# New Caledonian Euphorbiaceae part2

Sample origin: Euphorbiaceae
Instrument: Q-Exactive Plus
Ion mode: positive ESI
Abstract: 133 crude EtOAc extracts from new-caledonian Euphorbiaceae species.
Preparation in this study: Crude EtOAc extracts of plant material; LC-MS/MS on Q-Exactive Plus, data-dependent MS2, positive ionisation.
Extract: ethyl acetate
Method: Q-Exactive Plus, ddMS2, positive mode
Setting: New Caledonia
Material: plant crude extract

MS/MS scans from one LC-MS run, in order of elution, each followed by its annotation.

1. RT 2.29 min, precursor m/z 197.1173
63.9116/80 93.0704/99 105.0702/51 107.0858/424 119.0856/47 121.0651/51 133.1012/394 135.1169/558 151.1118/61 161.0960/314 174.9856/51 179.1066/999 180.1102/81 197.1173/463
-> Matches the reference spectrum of Loliolide. Formula C11H16O3, ion [M+H]+, structure C12=CC(=O)OC1(C)CC(O)CC2(C)C.
Fragment ions: 93.0704 = C7H9+; 105.0702 = C8H9+ loss of C3H8O3; 107.0858 = C8H11+ loss of C3H6O3; 119.0856 = C9H11+ loss of C2H6O3; 121.0651 = C8H9O+ loss of C3H8O2; 151.1118 = C10H15O+ loss of CH2O2; 161.0960 = C11H13O+ loss of 2 H2O; 179.1066 = C11H15O2+ loss of H2O; 197.1173 = precursor

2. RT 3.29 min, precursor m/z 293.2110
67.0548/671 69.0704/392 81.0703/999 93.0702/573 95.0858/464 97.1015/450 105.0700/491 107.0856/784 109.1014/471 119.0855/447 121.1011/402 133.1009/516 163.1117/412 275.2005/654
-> C18H30O4, seen as [M+H-H2O]+: FA 18:3;O2.
Fragment ions: 67.0548 = C5H7+; 69.0704 = C5H9+; 81.0703 = C6H9+; 93.0702 = C7H9+; 95.0858 = C7H11+; 97.1015 = C7H13+; 105.0700 = C8H9+; 107.0856 = C8H11+; 109.1014 = C8H13+; 119.0855 = C9H11+; 163.1117 = C11H15O+; 275.2005 = C18H27O2+ loss of H2O

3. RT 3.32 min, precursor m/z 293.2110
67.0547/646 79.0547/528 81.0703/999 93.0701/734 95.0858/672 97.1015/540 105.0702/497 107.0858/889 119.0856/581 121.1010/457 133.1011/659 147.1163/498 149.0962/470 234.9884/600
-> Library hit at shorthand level: FA 18:3;O2 | C18H30O4 | [M+H-H2O]+. Only the carbons, unsaturation and extra oxygens of the chain are known.
Fragment ions: 67.0547 = C5H7+; 79.0547 = C6H7+; 81.0703 = C6H9+; 93.0701 = C7H9+; 95.0858 = C7H11+; 97.1015 = C7H13+; 105.0702 = C8H9+; 107.0858 = C8H11+; 119.0856 = C9H11+; 147.1163 = C11H15+; 149.0962 = C10H13O+

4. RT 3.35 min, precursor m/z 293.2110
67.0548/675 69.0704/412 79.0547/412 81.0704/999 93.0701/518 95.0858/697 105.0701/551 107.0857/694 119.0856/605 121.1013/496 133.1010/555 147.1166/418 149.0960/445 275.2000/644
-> Lipid FA 18:2;O3 (C18H32O5, [M+H-2H2O]+), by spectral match.
Fragment ions: 67.0548 = C5H7+; 69.0704 = C5H9+; 79.0547 = C6H7+; 81.0704 = C6H9+; 93.0701 = C7H9+; 95.0858 = C7H11+; 105.0701 = C8H9+; 107.0857 = C8H11+; 119.0856 = C9H11+; 147.1166 = C11H15+; 149.0960 = C10H13O+; 275.2000 = C18H27O2+ loss of H2O

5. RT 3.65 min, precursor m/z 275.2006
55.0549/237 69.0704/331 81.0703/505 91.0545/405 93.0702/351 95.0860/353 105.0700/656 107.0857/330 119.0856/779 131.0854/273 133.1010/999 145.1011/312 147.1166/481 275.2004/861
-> FA 18:4;O, C18H28O3, [M+H-H2O]+ (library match).
Fragment ions: 55.0549 = C4H7+; 69.0704 = C5H9+; 81.0703 = C6H9+; 91.0545 = C7H7+; 93.0702 = C7H9+; 95.0860 = C7H11+; 105.0700 = C8H9+; 107.0857 = C8H11+; 119.0856 = C9H11+; 131.0854 = C10H11+; 145.1011 = C11H13+; 147.1166 = C11H15+; 275.2004 = precursor

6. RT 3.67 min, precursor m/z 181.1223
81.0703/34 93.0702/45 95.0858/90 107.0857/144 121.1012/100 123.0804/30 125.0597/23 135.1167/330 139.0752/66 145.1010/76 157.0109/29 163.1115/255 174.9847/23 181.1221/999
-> Neutral formula C11H16O2 ([M+H]+); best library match Dihydroactinidiolide, SMILES CC1(C)CCCC2(C)OC(=O)C=C12.
Fragment ions: 81.0703 = C6H9+; 93.0702 = C7H9+ loss of C4H8O2; 95.0858 = C7H11+ loss of C4H6O2; 107.0857 = C8H11+ loss of C3H6O2; 123.0804 = C8H11O+ loss of C3H6O; 125.0597 = C7H9O2+ loss of C4H8; 139.0752 = C8H11O2+ loss of C3H6; 145.1010 = C11H13+ loss of 2 H2O; 163.1115 = C11H15O+ loss of H2O; 181.1221 = precursor

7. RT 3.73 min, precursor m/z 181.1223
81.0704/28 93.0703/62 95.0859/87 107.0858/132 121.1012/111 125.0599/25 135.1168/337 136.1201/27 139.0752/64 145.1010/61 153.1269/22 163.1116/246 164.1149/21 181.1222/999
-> [M+H]+ of Dihydroactinidiolide (C11H16O2); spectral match. CC1(C)CCCC2(C)OC(=O)C=C12.
Fragment ions: 81.0704 = C6H9+; 93.0703 = C7H9+ loss of C4H8O2; 95.0859 = C7H11+ loss of C4H6O2; 107.0858 = C8H11+ loss of C3H6O2; 125.0599 = C7H9O2+ loss of C4H8; 139.0752 = C8H11O2+ loss of C3H6; 145.1010 = C11H13+ loss of 2 H2O; 153.1269 = C10H17O+ loss of CO; 163.1116 = C11H15O+ loss of H2O; 181.1222 = precursor

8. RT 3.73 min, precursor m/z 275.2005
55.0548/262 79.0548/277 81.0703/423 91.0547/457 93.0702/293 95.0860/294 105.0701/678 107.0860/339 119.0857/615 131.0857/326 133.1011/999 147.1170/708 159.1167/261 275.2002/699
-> FA 18:4;O, C18H28O3, [M+H-H2O]+ (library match).
Fragment ions: 55.0548 = C4H7+; 79.0548 = C6H7+; 81.0703 = C6H9+; 91.0547 = C7H7+; 93.0702 = C7H9+; 95.0860 = C7H11+; 105.0701 = C8H9+; 107.0860 = C8H11+; 119.0857 = C9H11+; 131.0857 = C10H11+; 147.1170 = C11H15+; 159.1167 = C12H15+; 275.2002 = precursor

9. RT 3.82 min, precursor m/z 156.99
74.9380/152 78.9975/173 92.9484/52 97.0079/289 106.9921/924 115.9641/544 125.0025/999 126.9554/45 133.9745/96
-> Not annotated.

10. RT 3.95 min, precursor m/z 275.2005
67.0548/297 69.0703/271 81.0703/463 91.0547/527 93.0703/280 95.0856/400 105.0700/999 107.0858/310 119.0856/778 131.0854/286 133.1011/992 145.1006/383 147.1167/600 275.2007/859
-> FA 18:4;O, C18H28O3, [M+H-H2O]+ (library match).
Fragment ions: 67.0548 = C5H7+; 69.0703 = C5H9+; 81.0703 = C6H9+; 91.0547 = C7H7+; 93.0703 = C7H9+; 95.0856 = C7H11+; 105.0700 = C8H9+; 107.0858 = C8H11+; 119.0856 = C9H11+; 131.0854 = C10H11+; 145.1006 = C11H13+; 147.1167 = C11H15+; 275.2007 = precursor

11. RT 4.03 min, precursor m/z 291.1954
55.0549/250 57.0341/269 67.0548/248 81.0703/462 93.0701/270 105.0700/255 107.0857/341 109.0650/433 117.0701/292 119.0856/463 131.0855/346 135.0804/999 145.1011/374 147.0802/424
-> Unassigned.

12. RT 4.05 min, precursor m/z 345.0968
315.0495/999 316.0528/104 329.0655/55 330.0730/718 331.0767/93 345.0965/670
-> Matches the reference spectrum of Ayanin. Formula C18H16O7, ion [M+H]+, structure c1c(OC)cc2oc(-c3ccc(OC)c(O)c3)c(OC)c(=O)c2c1O. Ambiguous: Penduletin (COc1cc2oc(-c3ccc(O)cc3)c(OC)c(=O)c2c(O)c1OC) fits too.
Fragment ions: 315.0495 = C16H11O7+ loss of C2H6; 329.0655 = C17H13O7+ loss of CH4; 330.0730 = C17H14O7+•; 345.0965 = precursor

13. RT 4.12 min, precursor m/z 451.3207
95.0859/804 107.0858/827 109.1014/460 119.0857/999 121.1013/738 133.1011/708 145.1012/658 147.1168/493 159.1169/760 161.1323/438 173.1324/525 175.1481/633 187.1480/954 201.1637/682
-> Formula C30H42O3, ion [M+H]+. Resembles Dysolenticin B (CC(C)=CC1C=C(C2CCC3(C)C4=CCC5C(C)(C)C(=O)CCC5(C)C4CCC23C)C(=O)O1) but not peak for peak; possibly an isomer.
Fragment ions: 107.0858 = C8H11+; 119.0857 = C9H11+; 145.1012 = C11H13+; 147.1168 = C11H15+; 159.1169 = C12H15+; 161.1323 = C12H17+; 173.1324 = C13H17+; 175.1481 = C13H19+; 187.1480 = C14H19+; 201.1637 = C15H21+

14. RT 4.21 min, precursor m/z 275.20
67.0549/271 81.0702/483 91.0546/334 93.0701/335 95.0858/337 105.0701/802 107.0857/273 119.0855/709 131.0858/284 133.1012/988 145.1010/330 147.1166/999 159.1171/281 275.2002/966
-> FA 18:4;O, C18H28O3, [M+H-H2O]+ (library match).
Fragment ions: 67.0549 = C5H7+; 81.0702 = C6H9+; 91.0546 = C7H7+; 93.0701 = C7H9+; 95.0858 = C7H11+; 105.0701 = C8H9+; 107.0857 = C8H11+; 119.0855 = C9H11+; 131.0858 = C10H11+; 145.1010 = C11H13+; 147.1166 = C11H15+; 159.1171 = C12H15+; 275.2002 = precursor

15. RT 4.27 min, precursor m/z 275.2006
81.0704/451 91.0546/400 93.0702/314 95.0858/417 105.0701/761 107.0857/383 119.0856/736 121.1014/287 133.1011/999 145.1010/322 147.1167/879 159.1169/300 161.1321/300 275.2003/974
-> [M+H-H2O]+ of FA 18:4;O, C18H28O3; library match, given at the level the spectrum supports.
Fragment ions: 81.0704 = C6H9+; 91.0546 = C7H7+; 93.0702 = C7H9+; 95.0858 = C7H11+; 105.0701 = C8H9+; 107.0857 = C8H11+; 119.0856 = C9H11+; 145.1010 = C11H13+; 147.1167 = C11H15+; 159.1169 = C12H15+; 161.1321 = C12H17+; 275.2003 = precursor

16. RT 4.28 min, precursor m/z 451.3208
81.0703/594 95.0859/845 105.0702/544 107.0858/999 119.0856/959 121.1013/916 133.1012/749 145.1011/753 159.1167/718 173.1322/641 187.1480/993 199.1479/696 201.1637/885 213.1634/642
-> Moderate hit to Dysolenticin B, CC(C)=CC1C=C(C2CCC3(C)C4=CCC5C(C)(C)C(=O)CCC5(C)C4CCC23C)C(=O)O1; C30H42O3 as [M+H]+. The formula is firmer than the structure.
Fragment ions: 107.0858 = C8H11+; 119.0856 = C9H11+; 145.1011 = C11H13+; 159.1167 = C12H15+; 173.1322 = C13H17+; 187.1480 = C14H19+; 199.1479 = C15H19+; 201.1637 = C15H21+; 213.1634 = C16H21+

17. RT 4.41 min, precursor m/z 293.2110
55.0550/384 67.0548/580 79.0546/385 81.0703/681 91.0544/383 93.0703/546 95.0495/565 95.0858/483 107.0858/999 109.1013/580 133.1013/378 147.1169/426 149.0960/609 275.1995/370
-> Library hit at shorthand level: FA 18:3;O2 | C18H30O4 | [M+H-H2O]+. The places of the oxygens and of any double bond are not determined.
Fragment ions: 55.0550 = C4H7+; 67.0548 = C5H7+; 79.0546 = C6H7+; 81.0703 = C6H9+; 91.0544 = C7H7+; 93.0703 = C7H9+; 95.0495 = C6H7O+; 95.0858 = C7H11+; 107.0858 = C8H11+; 109.1013 = C8H13+; 147.1169 = C11H15+; 149.0960 = C10H13O+

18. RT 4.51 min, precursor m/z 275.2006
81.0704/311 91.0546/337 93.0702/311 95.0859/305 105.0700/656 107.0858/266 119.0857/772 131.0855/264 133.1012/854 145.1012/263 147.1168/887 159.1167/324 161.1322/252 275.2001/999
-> C18H28O3, seen as [M+H-H2O]+: FA 18:4;O.
Fragment ions: 81.0704 = C6H9+; 91.0546 = C7H7+; 93.0702 = C7H9+; 95.0859 = C7H11+; 105.0700 = C8H9+; 107.0858 = C8H11+; 119.0857 = C9H11+; 131.0855 = C10H11+; 145.1012 = C11H13+; 147.1168 = C11H15+; 159.1167 = C12H15+; 161.1322 = C12H17+; 275.2001 = precursor

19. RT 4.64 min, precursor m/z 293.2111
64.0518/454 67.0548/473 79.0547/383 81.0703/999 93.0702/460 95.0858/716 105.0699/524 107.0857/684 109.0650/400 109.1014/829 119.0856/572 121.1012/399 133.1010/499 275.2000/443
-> FA 18:3;O2, C18H30O4, [M+H-H2O]+ (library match).
Fragment ions: 67.0548 = C5H7+; 79.0547 = C6H7+; 81.0703 = C6H9+; 93.0702 = C7H9+; 95.0858 = C7H11+; 105.0699 = C8H9+; 107.0857 = C8H11+; 109.0650 = C7H9O+; 109.1014 = C8H13+; 119.0856 = C9H11+; 275.2000 = C18H27O2+ loss of H2O

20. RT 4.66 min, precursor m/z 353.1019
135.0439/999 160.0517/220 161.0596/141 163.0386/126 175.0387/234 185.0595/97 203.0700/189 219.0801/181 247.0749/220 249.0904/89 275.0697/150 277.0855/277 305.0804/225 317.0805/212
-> [M+H]+ of C20H16O6. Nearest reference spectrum Savinin, O=C1OCC(Cc2ccc3c(c2)OCO3)C1=Cc1ccc2c(c1)OCO2; the fit is partial, so an isomer is as likely.
Fragment ions: 135.0439 = C8H7O2+; 160.0517 = C10H8O2+•; 161.0596 = C10H9O2+; 163.0386 = C9H7O3+; 175.0387 = C10H7O3+; 185.0595 = C12H9O2+; 219.0801 = C16H11O+; 247.0749 = C17H11O2+; 249.0904 = C17H13O2+; 275.0697 = C18H11O3+ loss of C2H6O3; 277.0855 = C18H13O3+ loss of C2H4O3; 305.0804 = C19H13O4+ loss of CH4O2; 317.0805 = C20H13O4+ loss of 2 H2O
